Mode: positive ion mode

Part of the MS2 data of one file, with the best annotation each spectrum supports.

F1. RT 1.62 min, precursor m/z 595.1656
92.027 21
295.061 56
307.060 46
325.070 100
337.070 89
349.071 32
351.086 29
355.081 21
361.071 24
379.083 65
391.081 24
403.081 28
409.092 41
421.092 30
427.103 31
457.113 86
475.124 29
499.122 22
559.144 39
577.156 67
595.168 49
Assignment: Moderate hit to Vicenin 2, c1(C2OC(CO)C(O)C(O)C2O)c(O)c(C2OC(CO)C(O)C(O)C2O)c(O)c2c(=O)cc(-c3ccc(O)cc3)oc12; C27H30O15 as [M+H]+. The formula is firmer than the structure. Could also be 5,7-dihydroxy-3-(4-hydroxyphenyl)-6,8-bis[3,4,5-trihydroxy-6-(hydroxymethyl)oxan-2-yl]chromen-4-one (O=c1c(-c2ccc(O)cc2)coc2c(C3OC(CO)C(O)C(O)C3O)c(O)c(C3OC(CO)C(O)C(O)C3O)c(O)c12). Belongs to Phenylpropanoids and polyketides > Flavonoids.
Fragment ions: 295.061: C17H11O5+; 307.060: C18H11O5+; 325.070: C18H13O6+; 337.070: C19H13O6+; 351.086: C20H15O6+; 355.081: C19H15O7+; 427.103: C22H19O9+; 457.113: C23H21O10+; 475.124: C23H23O11+; 499.122: C25H23O11+ (loss of C2H8O4); 559.144: C27H27O13+ (loss of 2 H2O); 577.156: C27H29O14+ (loss of H2O); 595.168: C27H31O15+ precursor

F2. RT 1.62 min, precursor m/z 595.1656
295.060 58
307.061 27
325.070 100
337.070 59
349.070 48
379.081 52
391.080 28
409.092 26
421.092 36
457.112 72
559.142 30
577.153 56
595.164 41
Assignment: Tentative: Vicenin 2 (C27H30O15, [M+H]+), O=c1cc(-c2ccc(O)cc2)oc2c(C3OC(CO)C(O)C(O)C3O)c(O)c(C3OC(CO)C(O)C(O)C3O)c(O)c12, or a close isomer. Alternative with the same formula: 5,7-dihydroxy-3-(4-hydroxyphenyl)-6,8-bis[3,4,5-trihydroxy-6-(hydroxymethyl)oxan-2-yl]chromen-4-one (O=c1c(-c2ccc(O)cc2)coc2c(C3OC(CO)C(O)C(O)C3O)c(O)c(C3OC(CO)C(O)C(O)C3O)c(O)c12). (Phenylpropanoids and polyketides / Flavonoids).
Fragment ions: 295.060: C17H11O5+; 307.061: C18H11O5+; 325.070: C18H13O6+; 337.070: C19H13O6+; 457.112: C23H21O10+; 577.153: C27H29O14+ (loss of H2O); 595.164: C27H31O15+ precursor

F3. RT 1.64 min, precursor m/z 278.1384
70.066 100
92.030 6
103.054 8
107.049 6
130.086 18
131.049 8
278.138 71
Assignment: Likely formula C15H19NO4 ([M+H]+, ion C15H20NO4+). Likely class: Carboxylic acids and derivatives. Confidence 0.97.
Possible structures for C15H19NO4 [M+H]+ (probability): COC(=O)C1CCCN1C(=O)C(O)Cc1ccccc1 (in silico) 21%; not listed 79%
Fragment ions: 70.066: C4H8N+; 103.054: C8H7+; 107.049: C7H7O+; 130.086: C6H12NO2+; 131.049: C9H7O+; 278.138: C15H20NO4+ precursor

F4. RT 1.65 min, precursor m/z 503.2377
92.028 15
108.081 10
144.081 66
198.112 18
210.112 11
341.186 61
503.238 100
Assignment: Likely formula C26H34N2O8 ([M+H]+, ion C26H35N2O8+). Confidence 0.96.
Fragment ions: 108.081: C7H10N+; 144.081: C10H10N+; 198.112: C10H16NO3+; 210.112: C11H16NO3+; 341.186: C20H25N2O3+; 503.238: C26H35N2O8+ precursor

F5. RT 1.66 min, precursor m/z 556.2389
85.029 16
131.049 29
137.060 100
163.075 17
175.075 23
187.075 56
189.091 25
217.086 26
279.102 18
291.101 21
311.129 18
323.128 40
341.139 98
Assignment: COc1cc(C(O)C2COC(c3ccc(OC4OC(CO)C(O)C(O)C4O)c(OC)c3)C2CO)ccc1O or a close isomer (C26H34O12, [M+NH4]+). Likely class: Lignan glycosides. Confidence 0.93.
Possible structures for C26H34O12 [M+NH4]+ (probability): olivil 4-O-glucopyranoside, COc1cc(CC2(O)COC(c3ccc(OC4OC(CO)C(O)C(O)C4O)c(OC)c3)C2CO)ccc1O 8%; COc1cc(C(O)C2COC(c3ccc(OC4OC(CO)C(O)C(O)C4O)c(OC)c3)C2CO)ccc1O 8%; Olivil 4'-O-glucoside, COc1cc(C2OCC(O)(Cc3ccc(OC4OC(CO)C(O)C(O)C4O)c(OC)c3)C2CO)ccc1O 6%; COc1cc2c(cc1O)CC(O)(CO)C(CO)C2c1ccc(OC2OC(CO)C(O)C(O)C2O)c(OC)c1 5%; Tanegoside (Not validated), COc1cc(C2OCC(C(OC3OC(CO)C(O)C(O)C3O)c3ccc(O)c(OC)c3)C2CO)ccc1O 4%; not listed 69%
Fragment ions: 85.029: C4H5O2+; 131.049: C9H7O+; 137.060: C8H9O2+; 163.075: C10H11O2+; 175.075: C11H11O2+; 187.075: C12H11O2+; 189.091: C12H13O2+; 217.086: C13H13O3+; 279.102: C18H15O3+; 291.101: C19H15O3+

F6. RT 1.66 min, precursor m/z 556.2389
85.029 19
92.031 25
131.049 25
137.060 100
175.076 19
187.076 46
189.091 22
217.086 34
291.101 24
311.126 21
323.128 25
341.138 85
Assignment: COc1cc(C(O)C2COC(c3ccc(OC4OC(CO)C(O)C(O)C4O)c(OC)c3)C2CO)ccc1O or a close isomer (C26H34O12, [M+NH4]+). Likely class: Lignan glycosides. Confidence 0.92.
Possible structures for C26H34O12 [M+NH4]+ (probability): olivil 4-O-glucopyranoside, COc1cc(CC2(O)COC(c3ccc(OC4OC(CO)C(O)C(O)C4O)c(OC)c3)C2CO)ccc1O 8%; COc1cc(C(O)C2COC(c3ccc(OC4OC(CO)C(O)C(O)C4O)c(OC)c3)C2CO)ccc1O 8%; Olivil 4'-O-glucoside, COc1cc(C2OCC(O)(Cc3ccc(OC4OC(CO)C(O)C(O)C4O)c(OC)c3)C2CO)ccc1O 6%; COc1cc2c(cc1O)CC(O)(CO)C(CO)C2c1ccc(OC2OC(CO)C(O)C(O)C2O)c(OC)c1 5%; Tanegoside (Not validated), COc1cc(C2OCC(C(OC3OC(CO)C(O)C(O)C3O)c3ccc(O)c(OC)c3)C2CO)ccc1O 4%; not listed 69%
Fragment ions: 85.029: C4H5O2+; 131.049: C9H7O+; 137.060: C8H9O2+; 175.076: C11H11O2+; 187.076: C12H11O2+; 189.091: C12H13O2+; 217.086: C13H13O3+; 291.101: C19H15O3+

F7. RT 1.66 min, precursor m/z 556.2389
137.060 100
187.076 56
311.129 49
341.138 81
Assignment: Likely formula C26H34O12 ([M+NH4]+, ion C26H38NO12+). Confidence 0.90.
Possible structures for C26H34O12 [M+NH4]+ (probability): COc1cc2c(cc1O)CC(O)(CO)C(CO)C2c1ccc(OC2OC(CO)C(O)C(O)C2O)c(OC)c1 25%; COc1cc(C2OCC(Cc3ccc(OC4OC(CO)C(O)C(O)C4O)c(OC)c3)C2(O)CO)ccc1O 7%; Cycloolivil glucoside, COc1cc2c(cc1O)C(c1ccc(OC3OC(CO)C(O)C(O)C3O)c(OC)c1)C(CO)C(O)(CO)C2 7%; olivil 4-O-glucopyranoside, COc1cc(CC2(O)COC(c3ccc(OC4OC(CO)C(O)C(O)C4O)c(OC)c3)C2CO)ccc1O 5%; COc1cc(C2OC(c3ccc(OC4OC(CO)C(O)C(O)C4O)c(OC)c3)C(CO)C2CO)ccc1O 3%; not listed 53%
Fragment ions: 137.060: C8H9O2+; 187.076: C12H11O2+

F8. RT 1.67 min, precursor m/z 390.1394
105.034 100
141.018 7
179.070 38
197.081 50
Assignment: Likely formula C16H20O10 ([M+NH4]+, ion C16H24NO10+). Likely class: Organooxygen compounds. Confidence 0.99.
Possible structures for C16H20O10 [M+NH4]+ (probability): O=C(OCC(O)COC1OC(C(=O)O)C(O)C(O)C1O)c1ccccc1 30%; O=C(OCC(CO)OC1OC(C(=O)O)C(O)C(O)C1O)c1ccccc1 (in silico) 9%; not listed 61%
Fragment ions: 105.034: C7H5O+; 141.018: C6H5O4+; 179.070: C10H11O3+; 197.081: C10H13O4+

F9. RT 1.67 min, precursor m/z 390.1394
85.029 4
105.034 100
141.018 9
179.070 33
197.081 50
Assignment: Likely formula C16H20O10 ([M+NH4]+, ion C16H24NO10+). Likely class: Organooxygen compounds. Confidence 0.99.
Possible structures for C16H20O10 [M+NH4]+ (probability): O=C(OCC(O)COC1OC(C(=O)O)C(O)C(O)C1O)c1ccccc1 30%; O=C(OCC(CO)OC1OC(C(=O)O)C(O)C(O)C1O)c1ccccc1 (in silico) 9%; not listed 61%
Fragment ions: 85.029: C4H5O2+; 105.034: C7H5O+; 141.018: C6H5O4+; 179.070: C10H11O3+; 197.081: C10H13O4+

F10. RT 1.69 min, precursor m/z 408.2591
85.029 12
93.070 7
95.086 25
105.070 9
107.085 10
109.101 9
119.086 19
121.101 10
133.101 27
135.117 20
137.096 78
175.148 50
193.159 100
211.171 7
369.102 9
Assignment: Likely formula C19H34O8 ([M+NH4]+, ion C19H38NO8+). Confidence 0.96.
Fragment ions: 85.029: C4H5O2+; 93.070: C7H9+; 95.086: C7H11+; 105.070: C8H9+; 107.085: C8H11+; 109.101: C8H13+; 119.086: C9H11+; 121.101: C9H13+; 133.101: C10H13+; 135.117: C10H15+; 137.096: C9H13O+; 175.148: C13H19+; 193.159: C13H21O+

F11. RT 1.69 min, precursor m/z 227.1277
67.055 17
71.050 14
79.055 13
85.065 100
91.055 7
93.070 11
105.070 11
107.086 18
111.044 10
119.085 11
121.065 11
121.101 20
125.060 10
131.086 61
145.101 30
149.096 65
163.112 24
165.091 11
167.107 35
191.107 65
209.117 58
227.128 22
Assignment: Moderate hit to 12-hydroxyjasmonic acid, C(C=CCCO)C1C(=O)CCC1CC(=O)O; C12H18O4 as [M+H]+. The formula is firmer than the structure. Class: Fatty Acyls.
Fragment ions: 67.055: C5H7+; 71.050: C4H7O+; 79.055: C6H7+; 85.065: C5H9O+; 93.070: C7H9+; 105.070: C8H9+; 111.044: C6H7O2+; 119.085: C9H11+; 125.060: C7H9O2+; 131.086: C10H11+ (loss of C2H8O4); 145.101: C11H13+ (loss of CH6O4); 149.096: C10H13O+ (loss of C2H6O3); 163.112: C11H15O+ (loss of CH2O2 + H2O); 165.091: C10H13O2+ (loss of C2H6O2); 167.107: C10H15O2+ (loss of C2H4O2); 191.107: C12H15O2+ (loss of 2 H2O); 209.117: C12H17O3+ (loss of H2O); 227.128: C12H19O4+ precursor

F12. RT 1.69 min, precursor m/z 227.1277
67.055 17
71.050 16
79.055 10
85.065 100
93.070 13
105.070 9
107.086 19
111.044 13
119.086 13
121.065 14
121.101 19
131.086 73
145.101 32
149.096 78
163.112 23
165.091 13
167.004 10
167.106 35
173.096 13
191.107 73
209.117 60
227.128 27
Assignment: Neutral formula C12H18O4 ([M+H]+); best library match 12-hydroxyjasmonic acid, SMILES O=C(O)CC1CCC(=O)C1CC=CCCO. Belongs to Lipids and lipid-like molecules > Fatty Acyls.
Fragment ions: 67.055: C5H7+; 71.050: C4H7O+; 79.055: C6H7+; 85.065: C5H9O+; 93.070: C7H9+; 105.070: C8H9+; 111.044: C6H7O2+; 119.086: C9H11+; 131.086: C10H11+ (loss of C2H8O4); 145.101: C11H13+ (loss of CH6O4); 149.096: C10H13O+ (loss of C2H6O3); 163.112: C11H15O+ (loss of CH2O2 + H2O); 165.091: C10H13O2+ (loss of C2H6O2); 167.106: C10H15O2+ (loss of C2H4O2); 173.096: C12H13O+ (loss of 3 H2O); 191.107: C12H15O2+ (loss of 2 H2O); 209.117: C12H17O3+ (loss of H2O); 227.128: C12H19O4+ precursor

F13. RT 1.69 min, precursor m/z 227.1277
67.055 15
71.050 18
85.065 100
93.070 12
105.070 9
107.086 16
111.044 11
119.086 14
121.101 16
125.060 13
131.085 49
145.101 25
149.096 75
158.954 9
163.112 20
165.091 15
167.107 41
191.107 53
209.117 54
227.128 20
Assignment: Level 2: 12-hydroxyjasmonic acid | C12H18O4 | [M+H]+ | O=C(O)CC1CCC(=O)C1CC=CCCO Regioisomers cannot be ruled out by MS2. Compound class: Lipids and lipid-like molecules > Fatty Acyls.
Fragment ions: 67.055: C5H7+; 71.050: C4H7O+; 85.065: C5H9O+; 93.070: C7H9+; 105.070: C8H9+; 111.044: C6H7O2+; 119.086: C9H11+; 125.060: C7H9O2+; 131.085: C10H11+ (loss of C2H8O4); 145.101: C11H13+ (loss of CH6O4); 149.096: C10H13O+ (loss of C2H6O3); 163.112: C11H15O+ (loss of CH2O2 + H2O); 165.091: C10H13O2+ (loss of C2H6O2); 167.107: C10H15O2+ (loss of C2H4O2); 191.107: C12H15O2+ (loss of 2 H2O); 209.117: C12H17O3+ (loss of H2O); 227.128: C12H19O4+ precursor

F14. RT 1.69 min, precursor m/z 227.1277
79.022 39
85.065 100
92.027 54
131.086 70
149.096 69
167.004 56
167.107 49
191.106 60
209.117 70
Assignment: Ion formula C12H19O4+; adduct and structure open. Confidence 1.00.
Fragment ions: 85.065: C5H9O+; 131.086: C10H11+ (loss of C2H8O4); 149.096: C10H13O+ (loss of C2H6O3); 167.107: C10H15O2+ (loss of C2H4O2); 191.106: C12H15O2+ (loss of 2 H2O); 209.117: C12H17O3+ (loss of H2O)

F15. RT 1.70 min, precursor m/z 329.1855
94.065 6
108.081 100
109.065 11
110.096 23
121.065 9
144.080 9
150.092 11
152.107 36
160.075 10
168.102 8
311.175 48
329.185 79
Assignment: Likely formula C19H24N2O3 ([M+H]+, ion C19H25N2O3+). Confidence 0.85.
Fragment ions: 94.065: C6H8N+; 108.081: C7H10N+; 109.065: C7H9O+; 110.096: C7H12N+; 121.065: C8H9O+; 144.080: C10H10N+; 150.092: C9H12NO+; 152.107: C9H14NO+; 160.075: C10H10NO+; 168.102: C9H14NO2+; 311.175: C19H23N2O2+ (loss of H2O); 329.185: C19H25N2O3+ precursor

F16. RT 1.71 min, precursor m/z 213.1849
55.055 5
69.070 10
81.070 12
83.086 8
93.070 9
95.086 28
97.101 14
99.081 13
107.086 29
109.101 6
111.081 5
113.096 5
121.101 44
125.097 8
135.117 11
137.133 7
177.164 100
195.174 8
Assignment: Ion formula C13H25O2+; adduct and structure open. Confidence 1.00.
Fragment ions: 55.055: C4H7+; 69.070: C5H9+; 81.070: C6H9+; 83.086: C6H11+; 93.070: C7H9+; 95.086: C7H11+; 97.101: C7H13+; 99.081: C6H11O+; 107.086: C8H11+; 109.101: C8H13+; 111.081: C7H11O+; 113.096: C7H13O+; 125.097: C8H13O+ (loss of C5H12O); 135.117: C10H15+ (loss of C3H10O2); 137.133: C10H17+ (loss of C3H8O2); 177.164: C13H21+ (loss of 2 H2O); 195.174: C13H23O+ (loss of H2O)

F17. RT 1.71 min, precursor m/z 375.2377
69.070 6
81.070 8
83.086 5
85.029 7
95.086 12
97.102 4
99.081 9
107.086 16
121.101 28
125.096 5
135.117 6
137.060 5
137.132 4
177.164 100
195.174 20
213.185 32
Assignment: Ion formula C19H35O7+; adduct and structure open. Likely class: Prenol lipids. Confidence 1.00.
Fragment ions: 69.070: C5H9+; 81.070: C6H9+; 83.086: C6H11+; 85.029: C4H5O2+; 95.086: C7H11+; 97.102: C7H13+; 99.081: C6H11O+; 107.086: C8H11+; 121.101: C9H13+; 125.096: C8H13O+; 135.117: C10H15+; 137.060: C8H9O2+; 137.132: C10H17+; 177.164: C13H21+; 195.174: C13H23O+; 213.185: C13H25O2+

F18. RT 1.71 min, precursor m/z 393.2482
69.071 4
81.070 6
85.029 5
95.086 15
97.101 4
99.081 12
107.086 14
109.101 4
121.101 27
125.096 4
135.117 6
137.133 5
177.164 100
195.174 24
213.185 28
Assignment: Ion formula C19H37O8+; adduct and structure open. Likely class: Prenol lipids. Confidence 1.00.
Fragment ions: 69.071: C5H9+; 81.070: C6H9+; 85.029: C4H5O2+; 95.086: C7H11+; 97.101: C7H13+; 99.081: C6H11O+; 107.086: C8H11+; 109.101: C8H13+; 121.101: C9H13+; 125.096: C8H13O+; 135.117: C10H15+; 137.133: C10H17+; 177.164: C13H21+; 195.174: C13H23O+; 213.185: C13H25O2+

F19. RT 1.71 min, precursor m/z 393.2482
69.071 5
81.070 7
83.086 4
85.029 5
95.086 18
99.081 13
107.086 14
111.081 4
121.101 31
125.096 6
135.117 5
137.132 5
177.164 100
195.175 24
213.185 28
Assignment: Ion formula C19H37O8+; adduct and structure open. Likely class: Prenol lipids. Confidence 1.00.
Fragment ions: 69.071: C5H9+; 81.070: C6H9+; 83.086: C6H11+; 85.029: C4H5O2+; 95.086: C7H11+; 99.081: C6H11O+; 107.086: C8H11+; 111.081: C7H11O+; 121.101: C9H13+; 125.096: C8H13O+; 135.117: C10H15+; 137.132: C10H17+; 177.164: C13H21+; 195.175: C13H23O+; 213.185: C13H25O2+

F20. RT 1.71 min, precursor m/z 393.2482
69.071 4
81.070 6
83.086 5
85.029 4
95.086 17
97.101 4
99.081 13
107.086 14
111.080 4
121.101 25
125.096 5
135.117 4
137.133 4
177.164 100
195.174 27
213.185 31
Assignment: Ion formula C19H37O8+; adduct and structure open. Likely class: Prenol lipids. Confidence 1.00.
Fragment ions: 69.071: C5H9+; 81.070: C6H9+; 83.086: C6H11+; 85.029: C4H5O2+; 95.086: C7H11+; 97.101: C7H13+; 99.081: C6H11O+; 107.086: C8H11+; 111.080: C7H11O+; 121.101: C9H13+; 125.096: C8H13O+; 135.117: C10H15+; 137.133: C10H17+; 177.164: C13H21+; 195.174: C13H23O+; 213.185: C13H25O2+
